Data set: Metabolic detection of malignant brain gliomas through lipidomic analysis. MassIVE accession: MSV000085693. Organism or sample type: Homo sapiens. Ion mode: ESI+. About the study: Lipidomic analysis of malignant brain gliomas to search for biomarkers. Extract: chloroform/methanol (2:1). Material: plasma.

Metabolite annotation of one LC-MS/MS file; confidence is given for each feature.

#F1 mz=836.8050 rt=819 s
{"data": [[69.071,25.5,"C5H9+"],[71.086,77.4,"C5H11+"],[83.086,27.9,"C6H11+"],[85.102,43.8,"C6H13+"],[95.086,19.7,"C7H11+"],[97.102,19.2,"C7H13+"],[184.073,18.2],[537.526,50.8,"C35H69O3+"],[563.541,100.0,"C37H71O3+"],[564.545,25.7]]}
Result: C53H106NO5+; most likely C53H102O5 as [M+NH4]+. No structure assigned. Class: Glycerolipids. (p = 0.98)

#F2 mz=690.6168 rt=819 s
{"data": [[81.070,13.6,"C6H9+"],[95.086,17.5,"C7H11+"],[109.101,15.2,"C8H13+"],[121.101,9.3,"C9H13+"],[135.117,15.2,"C10H15+"],[147.117,26.0,"C11H15+"],[161.132,20.7,"C12H17+"],[175.148,9.8,"C13H19+"],[369.351,100.0,"C27H45+"],[370.355,16.2]]}
Result: Lipid: CE 20:4 (C47H76O2, [M+NH4]+).

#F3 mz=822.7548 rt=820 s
{"data": [[67.055,27.2,"C5H7+"],[71.086,43.1,"C5H11+"],[81.070,45.8,"C6H9+"],[83.086,32.5,"C6H11+"],[85.102,26.6,"C6H13+"],[95.086,61.1,"C7H11+"],[523.472,55.8,"C33H63O4+"],[549.487,100.0,"C35H65O4+"],[550.490,24.4],[577.518,43.4,"C37H69O4+"]]}
Result: Lipid: TG 48:1 (C51H96O6, [M+NH4]+).

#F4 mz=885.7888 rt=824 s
{"data": [[67.055,4.5,"C5H7+"],[71.086,10.1,"C5H11+"],[81.071,6.7,"C6H9+"],[83.086,4.6,"C6H11+"],[85.102,7.4,"C6H13+"],[95.086,10.5,"C7H11+"],[109.101,4.5,"C8H13+"],[579.533,5.3,"C35H72NaO4+"],[601.516,5.2,"C37H70NaO4+"],[885.787,100.0,"C55H106NaO6+ (precursor)"]]}
Result: C55H106NaO6+; most likely C55H106O6 as [M+Na]+. No structure assigned. Class: Glycerolipids. (p = 0.92)

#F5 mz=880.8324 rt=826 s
{"data": [[71.086,46.3,"C5H11+"],[81.070,25.7,"C6H9+"],[83.086,18.8,"C6H11+"],[85.102,26.2,"C6H13+"],[95.086,39.6,"C7H11+"],[109.101,26.0,"C8H13+"],[579.534,100.0,"C37H71O4+"],[580.538,25.9],[607.565,68.6,"C39H75O4+"],[608.569,18.3]]}
Result: Lipid: TG 52:0 (C55H106O6, [M+NH4]+).

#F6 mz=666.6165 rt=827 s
{"data": [[81.071,13.0,"C6H9+"],[95.086,16.8,"C7H11+"],[109.101,16.4,"C8H13+"],[135.117,14.4,"C10H15+"],[147.117,24.6,"C11H15+"],[149.132,8.1,"C11H17+"],[161.133,20.2,"C12H17+"],[175.148,9.1,"C13H19+"],[369.351,100.0,"C27H45+"],[370.355,17.5]]}
Result: Fragments are those of a cholesteryl ester. Mass fits CE 18:2, C45H76O2, as [M+NH4]+.

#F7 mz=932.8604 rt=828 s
{"data": [[67.055,66.0,"C5H7+"],[71.086,57.0,"C5H11+"],[81.071,99.8,"C6H9+"],[85.102,42.6,"C6H13+"],[95.086,100.0,"C7H11+"],[109.102,53.2,"C8H13+"],[575.503,99.3,"C37H67O4+"],[633.579,38.3],[635.598,99.5,"C41H79O4+"],[659.597,92.6,"C43H79O4+"]]}
Result: The ion is C59H114NO6+. Class: Glycerolipids. (p = 0.99)

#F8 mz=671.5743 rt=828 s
{"data": [[81.071,14.8,"C6H9+"],[95.086,16.6,"C7H11+"],[109.102,16.0,"C8H13+"],[135.117,14.8,"C10H15+"],[147.117,23.7,"C11H15+"],[161.133,17.0,"C12H17+"],[303.229,11.8,"C18H32NaO2+"],[369.352,65.2],[370.354,32.6],[671.575,100.0,"C45H76NaO2+ (precursor)"]]}
Result: [M+Na]+ of CE 18:2, C45H76O2. Another ion of the same compound would help confirm this. (p = 0.91)

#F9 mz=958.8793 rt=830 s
{"data": [[67.055,24.4,"C5H7+"],[81.071,33.4,"C6H9+"],[88.113,41.9],[93.070,15.4,"C7H9+"],[95.086,31.2,"C7H11+"],[102.128,100.0],[109.101,20.0,"C8H13+"],[601.518,26.4,"C39H69O4+"],[659.598,24.3,"C43H79O4+"],[661.613,20.9,"C43H81O4+"]]}
Result: The ion is C61H116NO6+. Class: Glycerolipids. (p = 0.99)

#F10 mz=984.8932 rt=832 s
{"data": [[71.086,19.3,"C5H11+"],[81.071,38.1,"C6H9+"],[85.102,19.4,"C6H13+"],[88.113,61.1],[93.070,26.0,"C7H9+"],[95.086,51.1,"C7H11+"],[102.128,100.0],[109.101,28.0,"C8H13+"],[599.504,27.6,"C39H67O4+"],[687.626,23.6]]}
Result: The ion is C63H118NO6+. Class: Glycerolipids. (p = 0.94)

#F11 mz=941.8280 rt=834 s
{"data": [[67.055,6.4,"C5H7+"],[69.071,5.3,"C5H9+"],[81.071,12.3,"C6H9+"],[83.086,8.3,"C6H11+"],[88.113,100.0,"C5H14N+"],[93.070,5.3,"C7H9+"],[95.086,13.8,"C7H11+"],[109.102,8.0,"C8H13+"],[575.501,6.3,"C32H67N2O6+"],[643.504,5.2,"C39H67N2O5+"]]}
Result: The ion is C59H109N2O6+. Another ion of the same compound would help confirm this. (p = 0.94)

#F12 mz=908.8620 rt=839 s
{"data": [[71.086,46.9,"C5H11+"],[81.070,36.0,"C6H9+"],[83.086,25.8,"C6H11+"],[85.102,31.3,"C6H13+"],[95.086,48.0,"C7H11+"],[109.102,29.3,"C8H13+"],[551.503,40.1,"C35H67O4+"],[607.565,100.0,"C39H75O4+"],[608.569,30.7],[635.597,82.3,"C41H79O4+"]]}
Result: Level 3: TG 54:0 | C57H110O6 | [M+NH4]+.
